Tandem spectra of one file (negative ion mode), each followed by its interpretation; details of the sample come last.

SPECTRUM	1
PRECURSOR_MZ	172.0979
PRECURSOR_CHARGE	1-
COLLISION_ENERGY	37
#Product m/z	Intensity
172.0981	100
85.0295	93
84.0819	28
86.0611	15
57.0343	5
C8H14NO3-; most likely C8H15NO3 as [M-H]-. No structure assigned. Confidence 0.99. Eluted at 18.1 min.
Peak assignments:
  172.0981 = C8H14NO3- (precursor)
  86.0611 = C4H8NO- (loss of C4H6O2)
  85.0295 = C4H5O2- (loss of C4H9NO)
  84.0819 = C5H10N- (loss of C3H4O3)
  57.0343 = C3H5O-
Ranked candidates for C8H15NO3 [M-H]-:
  CC(C)(C(=O)O)N1CCOCC1: 33%
  something else: 67%

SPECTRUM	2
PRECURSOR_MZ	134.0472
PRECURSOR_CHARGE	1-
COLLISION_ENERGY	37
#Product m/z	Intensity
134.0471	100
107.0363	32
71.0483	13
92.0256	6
Ion formula C5H4N5-; adduct and structure open. Confidence 1.00. Eluted at 18.7 min.
Peak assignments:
  134.0471 = C5H4N5- (precursor)
  107.0363 = C4H3N4- (loss of HCN)
  92.0256 = C4H2N3- (loss of CH2N2)

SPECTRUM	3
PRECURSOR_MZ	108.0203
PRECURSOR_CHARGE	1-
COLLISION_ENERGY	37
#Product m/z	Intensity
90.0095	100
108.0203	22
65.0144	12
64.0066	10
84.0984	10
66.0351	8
C4H2N3O-; most likely C4H3N3O as [M-H]-. No structure assigned. Confidence 0.98. Eluted at 18.1 min.
Peak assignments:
  108.0203 = C4H2N3O- (precursor)
  90.0095 = C4N3- (loss of H2O)
  65.0144 = C3HN2- (loss of HNCO)
Ranked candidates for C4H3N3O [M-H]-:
  2-[amino(hydroxy)methylidene]propanedinitrile, N#CC(C#N)=C(N)O: 20%
  N#CCC(C#N)=NO (in silico): 11%
  2-[(hydroxyamino)methylidene]propanedinitrile, N#CC(C#N)=CNO: 7%
  something else: 62%

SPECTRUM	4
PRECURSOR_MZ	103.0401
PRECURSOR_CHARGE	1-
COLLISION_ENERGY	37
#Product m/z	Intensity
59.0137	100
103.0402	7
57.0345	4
Ion formula C4H7O3-; adduct and structure open. Confidence 1.00. Eluted at 18.0 min.
Peak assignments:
  103.0402 = C4H7O3- (precursor)
  59.0137 = C2H3O2- (loss of C2H4O)
  57.0345 = C3H5O- (loss of CH2O2)

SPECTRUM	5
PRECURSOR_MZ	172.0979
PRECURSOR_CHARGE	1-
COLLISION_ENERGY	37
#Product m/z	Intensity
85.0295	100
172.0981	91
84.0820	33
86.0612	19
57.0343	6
C8H14NO3-; most likely C8H15NO3 as [M-H]-. No structure assigned. Confidence 0.99. Eluted at 18.5 min.
Peak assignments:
  172.0981 = C8H14NO3- (precursor)
  86.0612 = C4H8NO- (loss of C4H6O2)
  85.0295 = C4H5O2- (loss of C4H9NO)
  84.0820 = C5H10N- (loss of C3H4O3)
  57.0343 = C3H5O-
Ranked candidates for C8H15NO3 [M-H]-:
  CC(C)(C(=O)O)N1CCOCC1: 33%
  something else: 67%

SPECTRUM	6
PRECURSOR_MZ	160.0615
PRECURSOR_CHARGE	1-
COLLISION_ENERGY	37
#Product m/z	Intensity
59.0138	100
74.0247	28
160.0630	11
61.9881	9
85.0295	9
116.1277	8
Ion formula C6H10NO4-; adduct and structure open. Confidence 1.00. Eluted at 18.6 min.
Peak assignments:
  160.0630 = C6H10NO4- (precursor)
  85.0295 = C4H5O2- (loss of C2H5NO2)
  74.0247 = C2H4NO2- (loss of C4H6O2)
  59.0138 = C2H3O2-

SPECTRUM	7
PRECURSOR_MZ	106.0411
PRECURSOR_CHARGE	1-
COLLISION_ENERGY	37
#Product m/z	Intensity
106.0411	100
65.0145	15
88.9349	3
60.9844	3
C5H4N3-; most likely C5H5N3 as [M-H]-. No structure assigned. Confidence 0.93. Eluted at 18.0 min.
Peak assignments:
  106.0411 = C5H4N3- (precursor)
  65.0145 = C3HN2- (loss of C2H3N)

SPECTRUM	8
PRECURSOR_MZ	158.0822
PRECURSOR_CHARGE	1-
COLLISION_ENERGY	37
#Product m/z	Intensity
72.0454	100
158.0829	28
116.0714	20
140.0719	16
C7H12NO3-; most likely C7H13NO3 as [M-H]-. No structure assigned. Confidence 0.98. Eluted at 18.3 min.
Peak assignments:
  158.0829 = C7H12NO3- (precursor)
  140.0719 = C7H10NO2- (loss of H2O)
  116.0714 = C5H10NO2- (loss of C2H2O)
  72.0454 = C3H6NO- (loss of C4H6O2)

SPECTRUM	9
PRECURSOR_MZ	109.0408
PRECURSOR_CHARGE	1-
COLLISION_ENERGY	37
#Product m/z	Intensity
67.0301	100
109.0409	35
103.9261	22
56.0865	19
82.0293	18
C5H5N2O-; most likely C5H6N2O as [M-H]-. No structure assigned. Confidence 0.99. Eluted at 18.4 min.
Peak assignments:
  109.0409 = C5H5N2O- (precursor)
  82.0293 = C4H4NO- (loss of HCN)
  67.0301 = C3H3N2- (loss of C2H2O)
Ranked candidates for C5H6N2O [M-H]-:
  1-Acetylimidazole, CC(=O)n1ccnc1: 31%
  something else: 69%

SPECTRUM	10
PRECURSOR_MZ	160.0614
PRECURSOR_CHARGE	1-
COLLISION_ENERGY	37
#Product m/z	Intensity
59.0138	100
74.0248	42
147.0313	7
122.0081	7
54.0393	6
Ion formula C6H10NO4-; adduct and structure open. Confidence 0.98. Eluted at 18.1 min.
Peak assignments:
  74.0248 = C2H4NO2- (loss of C4H6O2)
  59.0138 = C2H3O2-

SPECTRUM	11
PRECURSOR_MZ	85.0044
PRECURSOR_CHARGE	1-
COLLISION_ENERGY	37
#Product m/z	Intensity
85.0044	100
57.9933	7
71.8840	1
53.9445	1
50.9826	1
C2HN2O2-; most likely C2H2N2O2 as [M-H]-. No structure assigned. Confidence 0.93. Eluted at 18.2 min.
Peak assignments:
  85.0044 = C2HN2O2- (precursor)
  57.9933 = CNO2- (loss of HCN)
Ranked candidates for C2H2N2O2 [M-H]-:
  1-cyano-N-hydroxyformamide, N#CC(=O)NO: 27%
  something else: 73%

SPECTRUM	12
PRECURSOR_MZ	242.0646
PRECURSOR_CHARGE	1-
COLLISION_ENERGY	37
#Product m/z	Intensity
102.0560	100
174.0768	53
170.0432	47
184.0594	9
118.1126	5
C8H13NNaO6-; most likely C7H13NO4 as [M-H+HCOONa]-. No structure assigned. Likely class: Carboxylic acids and derivatives. This ion alone may not settle the call. Confidence 0.92. Eluted at 18.5 min.
Peak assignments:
  184.0594 = C6H11NNaO4- (loss of C2H2O2)
  174.0768 = C7H12NO4- (loss of CHNaO2)
  170.0432 = C5H9NNaO4- (loss of C3H4O2)
  102.0560 = C4H8NO2-

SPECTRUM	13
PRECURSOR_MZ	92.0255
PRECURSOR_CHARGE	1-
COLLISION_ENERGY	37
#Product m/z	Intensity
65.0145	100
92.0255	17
C4H2N3-; most likely C4H3N3 as [M-H]-. No structure assigned. Confidence 0.94. Eluted at 18.3 min.
Peak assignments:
  92.0255 = C4H2N3- (precursor)
  65.0145 = C3HN2- (loss of HCN)
Ranked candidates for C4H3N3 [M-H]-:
  2-(aminomethylidene)propanedinitrile, N#CC(C#N)=CN: 42%
  1H-pyrazole-3-carbonitrile, N#Cc1cc[nH]n1: 8%
  1H-pyrazole-4-carbonitrile, N#Cc1cn[nH]c1: 4%
  something else: 46%

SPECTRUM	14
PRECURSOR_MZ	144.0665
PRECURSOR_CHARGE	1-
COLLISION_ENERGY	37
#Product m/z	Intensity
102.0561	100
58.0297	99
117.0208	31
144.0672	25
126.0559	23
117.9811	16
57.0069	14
C6H10NO3-; most likely C6H11NO3 as [M-H]-. No structure assigned. Likely class: Carboxylic acids and derivatives. Confidence 0.98. Eluted at 18.1 min.
Peak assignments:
  144.0672 = C6H10NO3- (precursor)
  126.0559 = C6H8NO2- (loss of H2O)
  102.0561 = C4H8NO2- (loss of C2H2O)
  58.0297 = C2H4NO- (loss of C4H6O2)
Ranked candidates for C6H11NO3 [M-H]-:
  4-acetamidobutanoate, CC(=O)NCCCC(=O)O: 30%
  3-acetamidobutanoic acid, CC(=O)NC(C)CC(=O)O: 12%
  2-acetamidobutanoic acid, CCC(NC(C)=O)C(=O)O: 6%
  something else: 52%

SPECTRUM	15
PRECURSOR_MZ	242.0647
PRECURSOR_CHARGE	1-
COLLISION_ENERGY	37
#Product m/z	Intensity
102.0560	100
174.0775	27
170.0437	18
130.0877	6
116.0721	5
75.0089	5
C8H13NNaO6-; most likely C7H13NO4 as [M-H+HCOONa]-. No structure assigned. Likely class: Carboxylic acids and derivatives. This ion alone may not settle the call. Confidence 0.92. Eluted at 18.0 min.
Peak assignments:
  174.0775 = C7H12NO4- (loss of CHNaO2)
  170.0437 = C5H9NNaO4- (loss of C3H4O2)
  130.0877 = C6H12NO2-
  116.0721 = C5H10NO2-
  102.0560 = C4H8NO2-
  75.0089 = C2H3O3-

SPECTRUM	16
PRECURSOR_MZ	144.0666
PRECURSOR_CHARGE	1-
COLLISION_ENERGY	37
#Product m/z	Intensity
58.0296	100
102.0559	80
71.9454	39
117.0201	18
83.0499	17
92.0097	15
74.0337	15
C6H10NO3-; most likely C6H11NO3 as [M-H]-. No structure assigned. Likely class: Carboxylic acids and derivatives. Confidence 0.96. Eluted at 18.5 min.
Peak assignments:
  102.0559 = C4H8NO2- (loss of C2H2O)
  83.0499 = C5H7O- (loss of CH3NO2)
  58.0296 = C2H4NO- (loss of C4H6O2)
Ranked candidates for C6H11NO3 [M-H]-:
  4-acetamidobutanoate, CC(=O)NCCCC(=O)O: 30%
  3-acetamidobutanoic acid, CC(=O)NC(C)CC(=O)O: 12%
  2-acetamidobutanoic acid, CCC(NC(C)=O)C(=O)O: 6%
  something else: 52%

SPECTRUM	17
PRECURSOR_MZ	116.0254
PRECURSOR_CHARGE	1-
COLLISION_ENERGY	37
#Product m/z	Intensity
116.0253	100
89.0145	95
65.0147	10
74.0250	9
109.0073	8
C6H2N3-; most likely C6H3N3 as [M-H]-. No structure assigned. Confidence 0.98. Eluted at 18.6 min.
Ranked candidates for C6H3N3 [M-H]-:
  prop-1-ene-1,1,3-tricarbonitrile, N#CCC=C(C#N)C#N: 10%
  1H-pyrrole-3,4-dicarbonitrile, N#Cc1c[nH]cc1C#N: 4%
  1H-pyrrole-2,3-dicarbonitrile, N#Cc1cc[nH]c1C#N: 3%
  something else: 83%

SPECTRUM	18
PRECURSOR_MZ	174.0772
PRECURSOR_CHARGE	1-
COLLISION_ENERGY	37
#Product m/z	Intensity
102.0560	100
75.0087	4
C7H12NO4-; most likely C7H13NO4 as [M-H]-. No structure assigned. Likely class: Carboxylic acids and derivatives. Confidence 0.98. Eluted at 18.4 min.
Peak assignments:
  102.0560 = C4H8NO2- (loss of C3H4O2)
  75.0087 = C2H3O3- (loss of C5H9NO)

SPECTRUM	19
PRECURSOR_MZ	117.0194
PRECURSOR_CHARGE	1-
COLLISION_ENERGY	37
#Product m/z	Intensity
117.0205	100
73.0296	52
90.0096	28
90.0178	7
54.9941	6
C4H5O4-; most likely C4H6O4 as [M-H]-. No structure assigned. Confidence 0.94. Eluted at 18.2 min.
Peak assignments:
  117.0205 = C4H5O4- (precursor)
  73.0296 = C3H5O2- (loss of CO2)
Ranked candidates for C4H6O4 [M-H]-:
  Succinic acid, O=C(O)CCC(=O)O: 34%
  something else: 66%

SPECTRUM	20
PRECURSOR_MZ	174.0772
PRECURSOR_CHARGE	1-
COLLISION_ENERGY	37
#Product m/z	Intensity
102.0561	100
C7H12NO4-; most likely C7H13NO4 as [M-H]-. No structure assigned. Likely class: Carboxylic acids and derivatives. Confidence 0.98. Eluted at 18.0 min.
Peak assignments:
  102.0561 = C4H8NO2- (loss of C3H4O2)

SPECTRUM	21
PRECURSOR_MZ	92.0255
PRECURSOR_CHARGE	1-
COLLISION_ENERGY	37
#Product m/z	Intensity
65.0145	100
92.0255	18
C4H2N3-; most likely C4H3N3 as [M-H]-. No structure assigned. Likely class: Organonitrogen compounds. Confidence 0.99. Eluted at 18.7 min.
Peak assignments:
  92.0255 = C4H2N3- (precursor)
  65.0145 = C3HN2- (loss of HCN)
Ranked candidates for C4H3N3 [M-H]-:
  2-(aminomethylidene)propanedinitrile, N#CC(C#N)=CN: 29%
  2-aminobut-2-enedinitrile, N#CC=C(N)C#N: 5%
  1H-pyrazole-4-carbonitrile, N#Cc1cn[nH]c1: 4%
  something else: 62%

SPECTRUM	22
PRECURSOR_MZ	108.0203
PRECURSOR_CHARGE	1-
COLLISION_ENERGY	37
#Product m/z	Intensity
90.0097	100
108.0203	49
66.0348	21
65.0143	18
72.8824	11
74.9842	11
C4H2N3O-; most likely C4H3N3O as [M-H]-. No structure assigned. Confidence 0.98. Eluted at 18.5 min.
Peak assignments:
  108.0203 = C4H2N3O- (precursor)
  90.0097 = C4N3- (loss of H2O)
  65.0143 = C3HN2- (loss of HNCO)
Ranked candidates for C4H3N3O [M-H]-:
  2-[amino(hydroxy)methylidene]propanedinitrile, N#CC(C#N)=C(N)O: 20%
  N#CCC(C#N)=NO (in silico): 11%
  2-[(hydroxyamino)methylidene]propanedinitrile, N#CC(C#N)=CNO: 7%
  something else: 62%

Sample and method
Source: Mus musculus
Instrument: Thermo Q Exactive Plus Orbitrap
Preparation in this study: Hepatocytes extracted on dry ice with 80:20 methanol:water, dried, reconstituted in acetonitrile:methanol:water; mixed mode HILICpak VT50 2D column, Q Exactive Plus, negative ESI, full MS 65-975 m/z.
Material: primary hepatocytes
Time: 60 min after glutamine
Genotype: GLS2 knockout
Treatment: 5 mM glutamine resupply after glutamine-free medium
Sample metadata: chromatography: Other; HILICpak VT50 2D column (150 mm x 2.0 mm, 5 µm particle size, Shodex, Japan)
Study: GLS2KO vs WT mouse hepatocytes
Repository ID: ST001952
